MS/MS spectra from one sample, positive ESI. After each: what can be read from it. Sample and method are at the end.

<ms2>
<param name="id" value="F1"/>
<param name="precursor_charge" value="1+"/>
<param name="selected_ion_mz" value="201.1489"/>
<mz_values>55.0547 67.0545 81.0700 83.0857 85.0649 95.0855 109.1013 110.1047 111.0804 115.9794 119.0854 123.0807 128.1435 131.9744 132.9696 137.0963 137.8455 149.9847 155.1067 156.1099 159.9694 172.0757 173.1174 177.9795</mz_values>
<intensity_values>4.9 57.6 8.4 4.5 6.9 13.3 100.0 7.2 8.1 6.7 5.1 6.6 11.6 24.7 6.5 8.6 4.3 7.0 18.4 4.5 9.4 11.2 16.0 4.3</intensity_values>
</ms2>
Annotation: C11H21O3+; most likely C11H20O3 as [M+H]+. No structure assigned. RT = 334 s.
Candidates for C11H20O3 [M+H]+, with the chance of each: Ethyl 9-oxononanoate, CCOC(=O)CCCCCCCC=O 0.14; other 0.86

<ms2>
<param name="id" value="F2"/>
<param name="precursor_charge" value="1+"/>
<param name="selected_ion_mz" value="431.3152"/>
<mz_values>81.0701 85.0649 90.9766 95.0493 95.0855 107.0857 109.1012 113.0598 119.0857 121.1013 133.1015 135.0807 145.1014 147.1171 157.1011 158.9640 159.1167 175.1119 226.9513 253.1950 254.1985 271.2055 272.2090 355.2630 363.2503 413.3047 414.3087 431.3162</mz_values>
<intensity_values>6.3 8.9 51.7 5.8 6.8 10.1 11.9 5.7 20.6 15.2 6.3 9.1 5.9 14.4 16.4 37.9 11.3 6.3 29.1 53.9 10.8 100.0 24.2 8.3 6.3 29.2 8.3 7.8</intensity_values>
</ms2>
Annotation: C27H43O4+; most likely C27H42O4 as [M+H]+. No structure assigned. Class: Steroids and steroid derivatives. RT = 335 s

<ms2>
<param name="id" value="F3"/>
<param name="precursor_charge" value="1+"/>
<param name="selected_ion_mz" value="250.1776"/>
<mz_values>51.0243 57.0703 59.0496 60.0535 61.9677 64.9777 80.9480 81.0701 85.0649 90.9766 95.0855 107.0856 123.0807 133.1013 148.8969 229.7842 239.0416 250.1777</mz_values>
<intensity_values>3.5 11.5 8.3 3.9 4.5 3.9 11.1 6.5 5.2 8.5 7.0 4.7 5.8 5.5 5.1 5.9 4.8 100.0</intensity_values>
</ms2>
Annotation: The ion is C13H25NNaO2+. This ion alone may not settle the call. RT = 336 s

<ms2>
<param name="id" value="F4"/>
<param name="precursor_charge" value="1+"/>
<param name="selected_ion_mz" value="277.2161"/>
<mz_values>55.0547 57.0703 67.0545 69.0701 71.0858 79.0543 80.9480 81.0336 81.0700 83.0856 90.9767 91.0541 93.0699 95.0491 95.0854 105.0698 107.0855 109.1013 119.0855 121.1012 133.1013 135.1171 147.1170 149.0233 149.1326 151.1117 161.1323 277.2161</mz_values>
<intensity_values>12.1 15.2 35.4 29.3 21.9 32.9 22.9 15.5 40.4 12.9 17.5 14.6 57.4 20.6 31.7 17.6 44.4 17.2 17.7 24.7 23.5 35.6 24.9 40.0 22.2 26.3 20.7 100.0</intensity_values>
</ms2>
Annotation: The ion is C18H29O2+. RT = 343 s

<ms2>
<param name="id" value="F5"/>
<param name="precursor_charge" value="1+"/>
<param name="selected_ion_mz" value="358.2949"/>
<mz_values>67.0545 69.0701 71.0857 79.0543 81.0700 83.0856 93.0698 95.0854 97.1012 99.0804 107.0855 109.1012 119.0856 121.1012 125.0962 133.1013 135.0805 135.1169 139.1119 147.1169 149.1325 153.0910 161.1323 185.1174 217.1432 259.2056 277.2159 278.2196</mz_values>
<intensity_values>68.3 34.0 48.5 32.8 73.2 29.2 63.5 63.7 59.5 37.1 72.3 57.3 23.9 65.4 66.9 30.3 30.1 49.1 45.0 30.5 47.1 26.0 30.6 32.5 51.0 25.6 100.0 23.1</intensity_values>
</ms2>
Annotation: The ion is C20H40NO4+. RT = 345 s

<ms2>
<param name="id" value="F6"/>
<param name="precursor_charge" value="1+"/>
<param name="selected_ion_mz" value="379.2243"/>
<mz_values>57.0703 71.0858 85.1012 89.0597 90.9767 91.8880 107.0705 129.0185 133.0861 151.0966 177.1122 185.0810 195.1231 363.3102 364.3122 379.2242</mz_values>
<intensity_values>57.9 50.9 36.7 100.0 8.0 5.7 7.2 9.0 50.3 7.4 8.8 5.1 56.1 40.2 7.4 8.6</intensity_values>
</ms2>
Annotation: The ion is C20H36KO4+. This ion alone may not settle the call. RT = 347 s

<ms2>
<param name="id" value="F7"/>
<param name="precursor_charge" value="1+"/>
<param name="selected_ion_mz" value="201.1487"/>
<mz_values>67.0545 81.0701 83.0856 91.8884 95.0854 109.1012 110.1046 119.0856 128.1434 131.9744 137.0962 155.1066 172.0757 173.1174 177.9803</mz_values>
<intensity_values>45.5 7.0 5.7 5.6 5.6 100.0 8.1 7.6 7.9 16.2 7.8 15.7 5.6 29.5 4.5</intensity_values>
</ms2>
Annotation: C11H21O3+; most likely C11H20O3 as [M+H]+. No structure assigned. RT = 348 s.
Candidates for C11H20O3 [M+H]+, with the chance of each: Ethyl 9-oxononanoate, CCOC(=O)CCCCCCCC=O 0.15; other 0.85

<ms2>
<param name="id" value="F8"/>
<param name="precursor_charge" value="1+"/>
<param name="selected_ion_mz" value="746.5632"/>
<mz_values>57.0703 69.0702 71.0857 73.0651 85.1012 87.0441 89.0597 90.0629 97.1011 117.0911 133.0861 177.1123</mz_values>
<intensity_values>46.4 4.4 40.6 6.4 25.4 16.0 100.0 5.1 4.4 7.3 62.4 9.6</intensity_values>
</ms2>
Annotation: C37H80NO13+; most likely C37H76O13 as [M+NH4]+. No structure assigned. Class: Organooxygen compounds. RT = 351 s.
Candidates for C37H76O13 [M+NH4]+, with the chance of each: CCCCCCCCCCCCCOCCOCCOCCOCCOCCOCCOCCOCCOCCOCCOCCOCCO 0.30; CC(C)CCCCCCCCCCOCCOCCOCCOCCOCCOCCOCCOCCOCCOCCOCCOCCO 0.06; other 0.64

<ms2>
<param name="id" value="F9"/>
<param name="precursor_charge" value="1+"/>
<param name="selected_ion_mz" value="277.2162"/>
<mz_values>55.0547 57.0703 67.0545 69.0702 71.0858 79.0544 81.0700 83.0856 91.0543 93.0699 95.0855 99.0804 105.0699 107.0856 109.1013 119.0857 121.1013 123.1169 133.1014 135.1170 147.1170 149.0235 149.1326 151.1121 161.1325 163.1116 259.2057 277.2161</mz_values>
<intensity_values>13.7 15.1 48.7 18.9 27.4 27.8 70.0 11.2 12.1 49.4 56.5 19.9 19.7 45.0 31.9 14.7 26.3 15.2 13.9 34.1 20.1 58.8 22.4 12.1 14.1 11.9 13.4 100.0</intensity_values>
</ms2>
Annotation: The ion is C18H29O2+. RT = 354 s

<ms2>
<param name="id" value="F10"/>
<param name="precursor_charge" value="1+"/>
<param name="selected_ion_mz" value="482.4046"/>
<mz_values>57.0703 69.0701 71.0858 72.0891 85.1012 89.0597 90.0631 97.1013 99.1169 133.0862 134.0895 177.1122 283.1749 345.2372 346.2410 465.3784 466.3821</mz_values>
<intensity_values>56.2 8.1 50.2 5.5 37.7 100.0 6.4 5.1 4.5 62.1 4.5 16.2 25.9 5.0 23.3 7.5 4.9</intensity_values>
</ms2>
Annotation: C25H56NO7+; most likely C25H52O7 as [M+NH4]+. No structure assigned. Class: Organooxygen compounds. RT = 355 s.
Candidates for C25H52O7 [M+NH4]+, with the chance of each: CCCCCCCCCCCCCOCCOCCOCCOCCOCCOCCO 0.30; CC(C)CCCCCCCCCCOCCOCCOCCOCCOCCOCCO 0.11; other 0.59

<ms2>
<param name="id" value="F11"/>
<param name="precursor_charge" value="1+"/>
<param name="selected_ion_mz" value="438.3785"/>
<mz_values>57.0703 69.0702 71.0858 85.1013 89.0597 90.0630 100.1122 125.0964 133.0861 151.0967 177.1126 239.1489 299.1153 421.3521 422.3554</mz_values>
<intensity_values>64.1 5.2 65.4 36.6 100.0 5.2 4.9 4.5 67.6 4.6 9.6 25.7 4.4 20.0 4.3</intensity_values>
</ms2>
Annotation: C23H52NO6+; most likely C23H48O6 as [M+NH4]+. No structure assigned. Class: Organooxygen compounds. RT = 356 s.
Candidates for C23H48O6 [M+NH4]+, with the chance of each: 2-[2-[2-[2-(2-tridecoxyethoxy)ethoxy]ethoxy]ethoxy]ethanol, CCCCCCCCCCCCCOCCOCCOCCOCCOCCO 0.30; other 0.70

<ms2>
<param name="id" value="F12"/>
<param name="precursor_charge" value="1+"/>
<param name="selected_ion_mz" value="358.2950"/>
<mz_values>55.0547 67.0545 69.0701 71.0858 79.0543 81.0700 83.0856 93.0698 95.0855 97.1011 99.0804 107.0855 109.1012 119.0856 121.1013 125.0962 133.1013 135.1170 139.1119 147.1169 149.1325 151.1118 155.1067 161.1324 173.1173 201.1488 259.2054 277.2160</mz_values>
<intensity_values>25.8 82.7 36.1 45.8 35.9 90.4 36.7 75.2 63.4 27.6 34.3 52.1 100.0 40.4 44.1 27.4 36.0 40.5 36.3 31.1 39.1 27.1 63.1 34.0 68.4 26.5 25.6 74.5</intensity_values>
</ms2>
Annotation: Tentative composition C20H40NO4+. RT = 356 s

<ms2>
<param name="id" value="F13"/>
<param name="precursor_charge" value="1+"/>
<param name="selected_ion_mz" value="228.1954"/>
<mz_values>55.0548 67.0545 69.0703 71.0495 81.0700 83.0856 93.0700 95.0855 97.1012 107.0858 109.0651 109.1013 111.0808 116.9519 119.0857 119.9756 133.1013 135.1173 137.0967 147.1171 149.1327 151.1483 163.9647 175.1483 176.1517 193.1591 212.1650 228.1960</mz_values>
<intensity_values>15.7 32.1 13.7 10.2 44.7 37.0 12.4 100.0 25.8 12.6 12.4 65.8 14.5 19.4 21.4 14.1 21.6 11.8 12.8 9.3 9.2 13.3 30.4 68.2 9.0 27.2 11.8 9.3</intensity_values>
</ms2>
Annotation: The ion is C13H26NO2+. Class: Fatty Acyls. RT = 356 s

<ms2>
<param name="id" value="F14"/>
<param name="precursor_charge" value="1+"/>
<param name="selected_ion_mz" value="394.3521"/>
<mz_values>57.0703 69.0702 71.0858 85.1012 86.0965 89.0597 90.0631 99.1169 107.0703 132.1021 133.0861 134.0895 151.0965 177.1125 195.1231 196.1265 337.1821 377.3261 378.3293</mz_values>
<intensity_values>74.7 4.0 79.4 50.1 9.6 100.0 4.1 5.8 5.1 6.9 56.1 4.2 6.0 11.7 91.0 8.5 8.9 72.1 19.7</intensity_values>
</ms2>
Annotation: C21H48NO5+; most likely C21H44O5 as [M+NH4]+. No structure assigned. Class: Organooxygen compounds. RT = 359 s.
Candidates for C21H44O5 [M+NH4]+, with the chance of each: 2-[2-[2-(2-tridecoxyethoxy)ethoxy]ethoxy]ethanol, CCCCCCCCCCCCCOCCOCCOCCOCCO 0.30; 2-[2-[2-[2-(11-methyldodecoxy)ethoxy]ethoxy]ethoxy]ethanol, CC(C)CCCCCCCCCCOCCOCCOCCOCCO 0.05; other 0.65

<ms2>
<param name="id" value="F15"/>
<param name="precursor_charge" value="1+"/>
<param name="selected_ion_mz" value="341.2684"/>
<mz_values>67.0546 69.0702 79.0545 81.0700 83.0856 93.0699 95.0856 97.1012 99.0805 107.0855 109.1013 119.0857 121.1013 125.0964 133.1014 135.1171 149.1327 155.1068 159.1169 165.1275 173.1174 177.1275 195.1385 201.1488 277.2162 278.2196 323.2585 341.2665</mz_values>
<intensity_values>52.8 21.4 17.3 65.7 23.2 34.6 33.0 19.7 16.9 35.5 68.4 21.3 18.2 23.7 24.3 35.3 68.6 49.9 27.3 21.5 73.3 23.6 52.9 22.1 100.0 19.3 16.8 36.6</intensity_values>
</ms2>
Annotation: C20H37O4+; most likely C20H36O4 as [M+H]+. No structure assigned. RT = 361 s

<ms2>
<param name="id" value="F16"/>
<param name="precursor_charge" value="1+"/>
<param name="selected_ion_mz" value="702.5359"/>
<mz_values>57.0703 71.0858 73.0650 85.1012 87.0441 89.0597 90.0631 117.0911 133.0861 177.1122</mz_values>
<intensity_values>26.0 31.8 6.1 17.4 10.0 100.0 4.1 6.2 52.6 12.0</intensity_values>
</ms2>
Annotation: C35H76NO12+; most likely C35H72O12 as [M+NH4]+. No structure assigned. Class: Organooxygen compounds. RT = 366 s.
Candidates for C35H72O12 [M+NH4]+, with the chance of each: CCCCCCCCCCCCCOCCOCCOCCOCCOCCOCCOCCOCCOCCOCCOCCO 0.30; CC(C)CCCCCCCCCCOCCOCCOCCOCCOCCOCCOCCOCCOCCOCCOCCO 0.08; other 0.62

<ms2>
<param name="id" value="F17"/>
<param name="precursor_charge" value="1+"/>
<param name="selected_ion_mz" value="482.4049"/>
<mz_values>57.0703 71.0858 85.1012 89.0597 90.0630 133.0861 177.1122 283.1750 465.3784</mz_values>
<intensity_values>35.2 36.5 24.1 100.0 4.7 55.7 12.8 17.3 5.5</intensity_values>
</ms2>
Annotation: C25H56NO7+; most likely C25H52O7 as [M+NH4]+. No structure assigned. Class: Organooxygen compounds. RT = 366 s.
Candidates for C25H52O7 [M+NH4]+, with the chance of each: CCCCCCCCCCCCCOCCOCCOCCOCCOCCOCCO 0.30; CC(C)CCCCCCCCCCOCCOCCOCCOCCOCCOCCO 0.11; other 0.59

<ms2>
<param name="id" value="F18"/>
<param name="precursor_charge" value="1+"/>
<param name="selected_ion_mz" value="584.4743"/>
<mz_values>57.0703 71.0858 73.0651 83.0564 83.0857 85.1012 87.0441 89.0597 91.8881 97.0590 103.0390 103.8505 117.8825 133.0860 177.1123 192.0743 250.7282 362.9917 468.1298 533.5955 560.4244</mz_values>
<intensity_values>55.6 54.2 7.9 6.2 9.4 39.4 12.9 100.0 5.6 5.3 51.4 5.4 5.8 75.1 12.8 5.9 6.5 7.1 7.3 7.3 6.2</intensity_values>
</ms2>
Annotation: C30H66NO9+; most likely C30H62O9 as [M+NH4]+. No structure assigned. Class: Organooxygen compounds. RT = 372 s.
Candidates for C30H62O9 [M+NH4]+, with the chance of each: CCCCCCCCCCCCCCOCCOCCOCCOCCOCCOCCOCCOCCO 0.50; other 0.50

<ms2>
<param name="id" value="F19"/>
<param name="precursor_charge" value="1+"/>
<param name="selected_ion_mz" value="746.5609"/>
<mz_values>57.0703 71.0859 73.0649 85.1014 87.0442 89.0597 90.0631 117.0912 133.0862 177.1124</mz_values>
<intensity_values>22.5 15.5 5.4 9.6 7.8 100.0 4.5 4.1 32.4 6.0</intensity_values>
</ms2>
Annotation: C37H80NO13+; most likely C37H76O13 as [M+NH4]+. No structure assigned. Class: Organooxygen compounds. RT = 372 s.
Candidates for C37H76O13 [M+NH4]+, with the chance of each: CCCCCCCCCCCCCOCCOCCOCCOCCOCCOCCOCCOCCOCCOCCOCCOCCO 0.30; CC(C)CCCCCCCCCCOCCOCCOCCOCCOCCOCCOCCOCCOCCOCCOCCOCCO 0.06; other 0.64

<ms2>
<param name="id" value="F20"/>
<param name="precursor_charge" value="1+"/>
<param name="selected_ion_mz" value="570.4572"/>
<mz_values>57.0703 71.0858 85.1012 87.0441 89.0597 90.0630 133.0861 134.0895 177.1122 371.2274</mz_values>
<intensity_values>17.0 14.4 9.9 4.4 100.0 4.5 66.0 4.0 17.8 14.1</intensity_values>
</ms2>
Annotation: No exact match. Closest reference: Polidocanol, CCCCCCCCCCCCOCCOCCOCCOCCOCCOCCOCCOCCOCCO ([M+NH4]+ 600.4681), shifted by -30.0106 (-CH2O). (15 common, 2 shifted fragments) That gives C29H60O9 ([M+NH4]+). The link is tentative. RT = 377 s

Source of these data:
Species: Homo sapiens
Mass spectrometer: Q Exactive
Sample: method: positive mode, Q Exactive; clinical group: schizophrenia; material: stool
Project: Schizophrenia and aging study
